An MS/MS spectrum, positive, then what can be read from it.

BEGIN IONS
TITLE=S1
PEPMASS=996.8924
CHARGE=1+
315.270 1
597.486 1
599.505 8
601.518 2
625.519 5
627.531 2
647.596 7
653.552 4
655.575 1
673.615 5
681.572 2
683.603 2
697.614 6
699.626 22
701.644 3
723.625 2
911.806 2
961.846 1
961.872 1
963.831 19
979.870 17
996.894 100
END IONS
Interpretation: triacylglycerol; TG 61:5; C64H114O6; [M+NH4]+. RT = 11.1 min.
Peak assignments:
  315.270 = C22H35O+
  597.486 = C39H65O4+
  599.505 = C39H67O4+
  601.518 = C39H69O4+
  625.519 = C41H69O4+
  647.596 = C42H79O4+
  653.552 = C43H73O4+
  673.615 = C44H81O4+
  681.572 = C44H75NO4+•
  697.614 = C46H81O4+
  699.626 = C46H83O4+
  701.644 = C46H85O4+
  911.806 = C59H107O6+ (C5H11N lost)
  979.870 = C64H115O6+ (NH3 lost)
  996.894 = precursor

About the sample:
Organism listed for the study: Homo sapiens/Rattus norvegicus
Sample: method: QTOF positive mode
Study: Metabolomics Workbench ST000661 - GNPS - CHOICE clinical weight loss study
